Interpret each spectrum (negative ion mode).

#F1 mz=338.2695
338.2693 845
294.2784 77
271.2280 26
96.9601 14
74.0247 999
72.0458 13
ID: Composition C20H36NO3-; not identified further. It comes off at 393 s. Energy setting: 30.

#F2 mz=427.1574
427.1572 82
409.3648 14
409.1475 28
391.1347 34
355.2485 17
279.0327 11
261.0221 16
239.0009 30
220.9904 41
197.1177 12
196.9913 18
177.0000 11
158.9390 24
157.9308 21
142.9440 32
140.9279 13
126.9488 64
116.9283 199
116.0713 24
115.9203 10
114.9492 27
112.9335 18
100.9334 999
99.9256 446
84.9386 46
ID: Unknown. It comes off at 397 s. Energy setting: 30.

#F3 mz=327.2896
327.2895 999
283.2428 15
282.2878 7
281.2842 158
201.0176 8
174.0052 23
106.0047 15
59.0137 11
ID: Main product ions: 281.2842 C19H37O-, 59.0137 C2H3O2-. Composition C20H39O3-; not identified further. It comes off at 397 s. Energy setting: 30.

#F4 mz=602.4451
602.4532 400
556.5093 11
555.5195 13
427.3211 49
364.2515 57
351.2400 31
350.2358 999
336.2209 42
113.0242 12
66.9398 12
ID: Ion C33H64NO6S-, likely [M-H]- of C33H65NO6S; structure open. It comes off at 402 s. Energy setting: 30.

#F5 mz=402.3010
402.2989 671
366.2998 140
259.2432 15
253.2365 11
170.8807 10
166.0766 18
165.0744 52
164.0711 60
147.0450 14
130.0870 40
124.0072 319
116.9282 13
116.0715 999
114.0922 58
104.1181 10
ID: Ion C25H40NO3-, likely [M-H]- of C25H41NO3; structure open. It comes off at 394 s. Energy setting: 30.

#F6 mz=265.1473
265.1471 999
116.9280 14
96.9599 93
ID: Dodecyl sulfate, CCCCCCCCCCCCOS(=O)(=O)O or a close isomer (C12H26O4S, [M-H]-). It comes off at 402 s. Energy setting: 30.
Possible structures for C12H26O4S [M-H]- (probability): Dodecyl sulfate, CCCCCCCCCCCCOS(=O)(=O)O (0.91); other (0.09)

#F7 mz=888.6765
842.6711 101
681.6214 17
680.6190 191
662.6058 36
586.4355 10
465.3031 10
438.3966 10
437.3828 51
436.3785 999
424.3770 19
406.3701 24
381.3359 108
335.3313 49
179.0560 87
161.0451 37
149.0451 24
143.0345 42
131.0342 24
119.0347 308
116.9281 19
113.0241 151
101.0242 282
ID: Composition C49H94NO12-; not identified further. It comes off at 394 s. Energy setting: 30.

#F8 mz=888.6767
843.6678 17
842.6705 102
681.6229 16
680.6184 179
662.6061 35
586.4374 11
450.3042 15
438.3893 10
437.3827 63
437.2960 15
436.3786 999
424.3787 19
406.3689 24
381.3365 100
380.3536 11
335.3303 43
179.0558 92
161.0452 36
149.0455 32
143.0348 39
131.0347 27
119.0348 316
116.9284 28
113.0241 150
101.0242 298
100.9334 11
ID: Composition C49H94NO12-; not identified further. It comes off at 398 s. Energy setting: 30.

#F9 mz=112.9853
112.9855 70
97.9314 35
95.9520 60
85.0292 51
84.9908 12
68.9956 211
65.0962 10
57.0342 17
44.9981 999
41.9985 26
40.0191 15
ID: Composition C2H2NaO4-; not identified further. Another ion of the same compound would help confirm this. It comes off at 391 s. Energy setting: 30.

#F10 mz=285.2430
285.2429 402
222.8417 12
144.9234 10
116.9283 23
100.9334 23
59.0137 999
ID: Composition C17H33O3-; not identified further. It comes off at 391 s. Energy setting: 30.

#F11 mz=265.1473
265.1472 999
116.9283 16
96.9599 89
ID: Dodecyl sulfate, CCCCCCCCCCCCOS(=O)(=O)O or a close isomer (C12H26O4S, [M-H]-). It comes off at 394 s. Energy setting: 30.
Possible structures for C12H26O4S [M-H]- (probability): Dodecyl sulfate, CCCCCCCCCCCCOS(=O)(=O)O (0.91); other (0.09)

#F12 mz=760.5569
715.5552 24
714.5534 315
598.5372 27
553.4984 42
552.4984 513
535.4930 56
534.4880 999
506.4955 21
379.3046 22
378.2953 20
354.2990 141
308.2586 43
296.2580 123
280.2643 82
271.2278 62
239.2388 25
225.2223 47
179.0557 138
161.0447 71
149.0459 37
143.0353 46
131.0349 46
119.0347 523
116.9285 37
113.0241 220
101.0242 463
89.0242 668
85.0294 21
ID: Composition C41H78NO11-; not identified further. Class: Sphingolipids. It comes off at 395 s. Energy setting: 30.

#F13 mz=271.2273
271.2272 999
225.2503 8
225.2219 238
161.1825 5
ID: Composition C16H31O3-; not identified further. Class: Fatty Acyls. It comes off at 402 s. Energy setting: 30.

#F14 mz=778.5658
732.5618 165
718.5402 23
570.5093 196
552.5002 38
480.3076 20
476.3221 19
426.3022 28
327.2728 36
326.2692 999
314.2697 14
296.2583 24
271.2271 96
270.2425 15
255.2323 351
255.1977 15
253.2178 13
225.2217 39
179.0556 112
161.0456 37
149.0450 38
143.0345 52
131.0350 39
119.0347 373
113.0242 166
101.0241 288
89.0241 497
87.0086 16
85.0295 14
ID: Fragment formulas: 326.2692 C19H36NO3-, 89.0241 C3H5O3-. Composition C41H80NO12-; not identified further. It comes off at 402 s. Energy setting: 30.

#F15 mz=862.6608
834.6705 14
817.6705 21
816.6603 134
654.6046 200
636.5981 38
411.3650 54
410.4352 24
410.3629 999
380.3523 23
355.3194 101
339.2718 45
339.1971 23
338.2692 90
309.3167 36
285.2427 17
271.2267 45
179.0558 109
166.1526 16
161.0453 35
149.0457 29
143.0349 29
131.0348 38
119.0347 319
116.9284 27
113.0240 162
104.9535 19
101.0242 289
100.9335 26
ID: Main product ions: 654.6046 C40H80NO5-, 410.3629 C25H48NO3-, 179.0558 C6H11O6-, 119.0347 C4H7O4-, 113.0240 C5H5O3-, 101.0242 C4H5O3-. Composition C47H92NO12-; not identified further. It comes off at 392 s. Energy setting: 30.

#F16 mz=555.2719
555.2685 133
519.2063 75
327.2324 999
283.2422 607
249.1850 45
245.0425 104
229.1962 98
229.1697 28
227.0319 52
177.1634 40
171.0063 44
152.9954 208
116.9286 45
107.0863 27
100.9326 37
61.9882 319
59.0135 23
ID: Fragment formulas: 327.2324 C22H31O2-, 283.2422 C21H31-. Fragments are those of a lysophosphatidylglycerol. Mass fits LPG 22:6, C28H45O9P, as [M-H]-. It comes off at 399 s. Energy setting: 30.

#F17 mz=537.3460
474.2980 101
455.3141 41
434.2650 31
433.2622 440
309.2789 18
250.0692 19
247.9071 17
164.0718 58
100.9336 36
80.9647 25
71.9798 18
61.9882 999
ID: Unassigned. It comes off at 391 s. Energy setting: 30.

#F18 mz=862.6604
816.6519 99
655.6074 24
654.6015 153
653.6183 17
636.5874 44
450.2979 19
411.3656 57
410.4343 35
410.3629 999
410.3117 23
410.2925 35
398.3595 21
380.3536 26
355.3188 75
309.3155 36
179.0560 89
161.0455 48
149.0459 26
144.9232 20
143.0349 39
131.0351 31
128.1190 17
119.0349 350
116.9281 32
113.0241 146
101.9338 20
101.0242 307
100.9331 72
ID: Composition C47H92NO12-; not identified further. It comes off at 398 s. Energy setting: 30.

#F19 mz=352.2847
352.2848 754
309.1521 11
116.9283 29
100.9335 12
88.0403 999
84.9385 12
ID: Ion C21H38NO3-, likely [M-H]- of C21H39NO3; structure open. Class: Carboxylic acids and derivatives. It comes off at 398 s. Energy setting: 30.

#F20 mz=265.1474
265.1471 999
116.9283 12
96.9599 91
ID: Dodecyl sulfate, CCCCCCCCCCCCOS(=O)(=O)O or a close isomer (C12H26O4S, [M-H]-). It comes off at 390 s. Energy setting: 30.
Possible structures for C12H26O4S [M-H]- (probability): Dodecyl sulfate, CCCCCCCCCCCCOS(=O)(=O)O (0.91); other (0.09)

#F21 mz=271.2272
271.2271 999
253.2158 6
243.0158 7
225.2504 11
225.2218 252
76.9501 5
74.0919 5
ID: Composition C16H31O3-; not identified further. It comes off at 396 s. Energy setting: 30.

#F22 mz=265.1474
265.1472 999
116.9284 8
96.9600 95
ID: Dodecyl sulfate, CCCCCCCCCCCCOS(=O)(=O)O or a close isomer (C12H26O4S, [M-H]-). Class: Organic sulfuric acids and derivatives. It comes off at 398 s. Energy setting: 30.
Possible structures for C12H26O4S [M-H]- (probability): Dodecyl sulfate, CCCCCCCCCCCCOS(=O)(=O)O (0.91); other (0.09)

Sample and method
Source: Mus musculus
Acquired on: Thermo Orbitrap Exploris 120
Preparation in this study: Ileal contents extracted with 80% methanol-water by vortex and ultrasonication at low temperature; ACQUITY UPLC HSS T3 column; Thermo Orbitrap Exploris 120, DDA, positive and negative HESI modes; QC injected periodically.
Treatment: saline control (gavage)
Time: 8 weeks
Dose: 0 mg/kg
Extract: 80% methanol-water
Material: ileal contents
Strain: C57BL/6J
Data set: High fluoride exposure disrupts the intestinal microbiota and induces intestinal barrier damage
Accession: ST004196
